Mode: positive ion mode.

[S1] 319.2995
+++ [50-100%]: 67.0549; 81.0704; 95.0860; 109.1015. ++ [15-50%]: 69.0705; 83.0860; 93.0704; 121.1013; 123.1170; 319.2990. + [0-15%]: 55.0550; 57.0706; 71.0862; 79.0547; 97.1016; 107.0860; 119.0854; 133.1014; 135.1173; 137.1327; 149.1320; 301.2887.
Composition C22H39O+; not identified further. Class: Fatty Acyls. (p = 1.00). It comes off at 360 s.
Peak assignments: 55.0550 C4H7+; 57.0706 C4H9+; 67.0549 C5H7+; 69.0705 C5H9+; 71.0862 C5H11+; 79.0547 C6H7+; 81.0704 C6H9+; 83.0860 C6H11+; 93.0704 C7H9+; 95.0860 C7H11+; 97.1016 C7H13+; 107.0860 C8H11+; 109.1015 C8H13+; 119.0854 C9H11+; 121.1013 C9H13+; 123.1170 C9H15+; 133.1014 C10H13+; 135.1173 C10H15+; 137.1327 C10H17+; 149.1320 C11H17+; 319.2990 C22H39O+ precursor

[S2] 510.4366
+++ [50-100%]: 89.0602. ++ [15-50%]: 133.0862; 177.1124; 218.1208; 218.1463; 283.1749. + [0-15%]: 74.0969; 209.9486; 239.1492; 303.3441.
Likely formula C27H56O7 ([M+NH4]+, ion C27H60NO7+). (p = 0.91). It comes off at 361 s.
Chance of each structure for C27H56O7 [M+NH4]+: CCCCCCCCCCCCCCCOCCOCCOCCOCCOCCOCCO: 0.36; CCCCCCCCCCCCCC(C)OCCOCCOCCOCCOCCOCCO (in silico): 0.07; none of these: 0.57
Peak assignments: 239.1492 C10H23O6+

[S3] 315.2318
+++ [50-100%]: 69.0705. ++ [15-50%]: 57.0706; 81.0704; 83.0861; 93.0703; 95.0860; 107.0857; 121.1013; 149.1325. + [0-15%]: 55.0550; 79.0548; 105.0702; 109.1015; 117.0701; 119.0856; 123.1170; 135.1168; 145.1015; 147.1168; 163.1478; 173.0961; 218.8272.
Composition C21H31O2+; not identified further. (p = 1.00). It comes off at 363 s.
Peak assignments: 55.0550 C4H7+; 57.0706 C4H9+; 69.0705 C5H9+; 79.0548 C6H7+; 81.0704 C6H9+; 83.0861 C6H11+; 93.0703 C7H9+; 95.0860 C7H11+; 105.0702 C8H9+; 107.0857 C8H11+; 109.1015 C8H13+; 117.0701 C9H9+; 119.0856 C9H11+; 121.1013 C9H13+; 123.1170 C9H15+; 135.1168 C10H15+; 145.1015 C11H13+; 147.1168 C11H15+; 149.1325 C11H17+; 163.1478 C12H19+; 173.0961 C12H13O+

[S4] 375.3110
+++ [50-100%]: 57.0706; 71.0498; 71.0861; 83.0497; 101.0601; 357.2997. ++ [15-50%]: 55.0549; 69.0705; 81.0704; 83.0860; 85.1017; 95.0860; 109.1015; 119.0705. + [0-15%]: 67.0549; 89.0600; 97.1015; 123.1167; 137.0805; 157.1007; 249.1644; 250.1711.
Likely formula C21H42O5 ([M+H]+, ion C21H43O5+). Class: Fatty Acyls. (p = 0.93). It comes off at 363 s.
Chance of each structure for C21H42O5 [M+H]+: [3-hydroxy-2,2-bis(hydroxymethyl)propyl] hexadecanoate, CCCCCCCCCCCCCCCC(=O)OCC(CO)(CO)CO: 0.35; none of these: 0.65
Peak assignments: 55.0549 C4H7+; 57.0706 C4H9+; 67.0549 C5H7+; 69.0705 C5H9+; 71.0498 C4H7O+; 71.0861 C5H11+; 81.0704 C6H9+; 83.0497 C5H7O+; 83.0860 C6H11+; 85.1017 C6H13+; 95.0860 C7H11+; 97.1015 C7H13+; 101.0601 C5H9O2+; 109.1015 C8H13+; 119.0705 C5H11O3+; 123.1167 C9H15+; 137.0805 C5H13O4+; 157.1007 C12H13+

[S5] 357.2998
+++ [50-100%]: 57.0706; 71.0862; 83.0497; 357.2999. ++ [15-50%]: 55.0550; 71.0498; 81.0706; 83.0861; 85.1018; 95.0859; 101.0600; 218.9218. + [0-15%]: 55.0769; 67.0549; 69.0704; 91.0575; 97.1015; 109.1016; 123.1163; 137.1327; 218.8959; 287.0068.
Composition C21H41O4+; not identified further. Class: Fatty Acyls. (p = 0.99) Possibly an in-source product of S4. It comes off at 364 s.
Peak assignments: 55.0550 C4H7+; 57.0706 C4H9+; 67.0549 C5H7+; 69.0704 C5H9+; 71.0498 C4H7O+; 71.0862 C5H11+; 81.0706 C6H9+; 83.0497 C5H7O+; 83.0861 C6H11+; 85.1018 C6H13+; 95.0859 C7H11+; 97.1015 C7H13+; 101.0600 C5H9O2+; 109.1016 C8H13+; 123.1163 C9H15+; 137.1327 C10H17+; 357.2999 C21H41O4+ precursor

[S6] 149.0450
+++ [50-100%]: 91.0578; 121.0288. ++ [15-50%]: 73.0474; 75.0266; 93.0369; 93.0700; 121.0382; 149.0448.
Unassigned. It comes off at 365 s.

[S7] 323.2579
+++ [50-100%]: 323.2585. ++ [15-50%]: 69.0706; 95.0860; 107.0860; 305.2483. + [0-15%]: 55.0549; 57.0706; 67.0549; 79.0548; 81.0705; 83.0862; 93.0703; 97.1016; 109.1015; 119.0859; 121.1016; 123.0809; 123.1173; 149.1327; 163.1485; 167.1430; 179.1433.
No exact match. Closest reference: FA 18:3;O2 ([M+H-H2O]+ 293.2111), shifted by +30.0470 (+C2H6). That gives C20H35O3+. The scaffold is a hypothesis. It comes off at 371 s.
Peak assignments: 55.0549 C4H7+; 67.0549 C5H7+; 69.0706 C5H9+; 79.0548 C6H7+; 81.0705 C6H9+; 83.0862 C6H11+; 93.0703 C7H9+; 95.0860 C7H11+; 97.1016 C7H13+; 107.0860 C8H11+; 109.1015 C8H13+; 119.0859 C9H11+; 121.1016 C9H13+; 123.0809 C8H11O+; 123.1173 C9H15+; 149.1327 C11H17+; 163.1485 C12H19+; 167.1430 C11H19O+; 179.1433 C12H19O+; 305.2483 C20H33O2+ (H2O lost); 323.2585 C20H35O3+ precursor

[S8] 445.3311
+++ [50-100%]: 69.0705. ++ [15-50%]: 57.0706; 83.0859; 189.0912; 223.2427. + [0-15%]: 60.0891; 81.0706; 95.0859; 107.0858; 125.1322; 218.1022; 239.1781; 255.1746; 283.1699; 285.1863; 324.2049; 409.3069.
Composition C28H45O4+; not identified further. (p = 0.97). It comes off at 373 s.
Peak assignments: 57.0706 C4H9+; 69.0705 C5H9+; 81.0706 C6H9+; 83.0859 C6H11+; 95.0859 C7H11+; 107.0858 C8H11+; 125.1322 C9H17+; 189.0912 C12H13O2+; 223.2427 C16H31+; 255.1746 C18H23O+; 285.1863 C19H25O2+

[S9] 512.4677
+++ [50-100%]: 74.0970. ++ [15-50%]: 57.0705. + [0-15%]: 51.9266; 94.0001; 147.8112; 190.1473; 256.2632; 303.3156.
Composition C31H62NO4+; not identified further. (p = 0.98). It comes off at 374 s.
Peak assignments: 57.0705 C4H9+; 74.0970 C4H12N+

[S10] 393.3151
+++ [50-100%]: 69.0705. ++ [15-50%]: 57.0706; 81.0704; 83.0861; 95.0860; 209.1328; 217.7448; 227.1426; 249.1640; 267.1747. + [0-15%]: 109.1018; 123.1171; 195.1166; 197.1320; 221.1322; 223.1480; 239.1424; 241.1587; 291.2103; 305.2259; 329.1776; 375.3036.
Composition C28H41O+; not identified further. Class: Steroids and steroid derivatives. (p = 0.96). It comes off at 375 s.
Peak assignments: 57.0706 C4H9+; 69.0705 C5H9+; 81.0704 C6H9+; 83.0861 C6H11+; 95.0860 C7H11+; 109.1018 C8H13+; 123.1171 C9H15+; 195.1166 C15H15+; 209.1328 C16H17+; 221.1322 C17H17+; 223.1480 C17H19+; 241.1587 C17H21O+; 249.1640 C19H21+; 267.1747 C19H23O+

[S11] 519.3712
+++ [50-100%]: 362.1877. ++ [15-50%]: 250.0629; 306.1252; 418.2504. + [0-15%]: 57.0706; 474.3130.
Not annotated. It comes off at 376 s.

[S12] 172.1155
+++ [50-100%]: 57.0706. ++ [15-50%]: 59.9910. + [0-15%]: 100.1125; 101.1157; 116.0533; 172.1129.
Likely formula C9H17NS ([M+H]+, ion C9H18NS+). Class: Isothiocyanates. (p = 0.97). It comes off at 378 s.
Chance of each structure for C9H17NS [M+H]+: 2-isothiocyanato-2,4,4-trimethylpentane, CC(C)(C)CC(C)(C)N=C=S: 0.11; CC(C)CCCCCN=C=S (in silico): 0.05; 1-isothiocyanato-2,4,4-trimethylpentane, CC(CN=C=S)CC(C)(C)C: 0.05; none of these: 0.79
Peak assignments: 57.0706 C4H9+; 59.9910 CH2NS+; 116.0533 C5H10NS+ (C4H8 lost)

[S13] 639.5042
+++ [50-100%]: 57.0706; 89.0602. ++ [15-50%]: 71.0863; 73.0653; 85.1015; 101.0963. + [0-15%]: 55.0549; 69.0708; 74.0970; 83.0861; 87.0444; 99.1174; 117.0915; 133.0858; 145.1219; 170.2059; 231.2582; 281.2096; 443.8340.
Likely formula C34H70O10 ([M+H]+, ion C34H71O10+). Class: Organooxygen compounds. (p = 0.92). It comes off at 379 s.
Chance of each structure for C34H70O10 [M+H]+: CCCCCCCCCCCCCCCCOCCOCCOCCOCCOCCOCCOCCOCCOCCO: 0.53; none of these: 0.47
Peak assignments: 55.0549 C4H7+; 57.0706 C4H9+; 69.0708 C5H9+; 71.0863 C5H11+; 73.0653 C4H9O+; 83.0861 C6H11+; 85.1015 C6H13+; 101.0963 C6H13O+; 117.0915 C6H13O2+; 145.1219 C8H17O2+

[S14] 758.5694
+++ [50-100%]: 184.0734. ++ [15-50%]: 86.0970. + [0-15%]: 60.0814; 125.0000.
Lipid PC 34:2 (C42H80NO8P, [M+H]+); chains and positions are not fixed. (p = 0.99). It comes off at 462 s.
Peak assignments: 86.0970 C5H12N+; 125.0000 C2H6O4P+; 184.0734 C5H15NO4P+

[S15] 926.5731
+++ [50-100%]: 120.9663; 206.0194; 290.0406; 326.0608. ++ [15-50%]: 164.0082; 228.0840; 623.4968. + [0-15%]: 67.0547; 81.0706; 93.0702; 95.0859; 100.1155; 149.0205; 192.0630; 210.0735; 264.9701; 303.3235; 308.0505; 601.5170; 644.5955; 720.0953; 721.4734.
Likely formula C47H86NO13P ([M+Na]+, ion C47H86NNaO13P+). Class: Glycerophospholipids. (p = 0.90). It comes off at 488 s.
Peak assignments: 67.0547 C5H7+; 81.0706 C6H9+; 93.0702 C7H9+; 95.0859 C7H11+; 149.0205 C6H6NaO3+; 164.0082 C2H8NNaO4P+; 192.0630 C8H11NNaO3+; 206.0194 C4H10NNaO5P+; 210.0735 C8H13NNaO4+; 228.0840 C8H15NNaO5+; 290.0406 C8H14NNaO7P+; 601.5170 C37H70NaO4+; 644.5955 C40H79NNaO3+

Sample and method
Listed for the study as a whole: Botrytis cinerea, Bacillus subtilis
Instrument: Q Exactive HF
Preparation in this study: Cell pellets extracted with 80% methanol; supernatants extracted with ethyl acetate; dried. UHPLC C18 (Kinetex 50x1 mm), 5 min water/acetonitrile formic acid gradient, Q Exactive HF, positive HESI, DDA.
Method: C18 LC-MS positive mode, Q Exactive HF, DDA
Dataset: Botrytis-Bacillus - Interaction
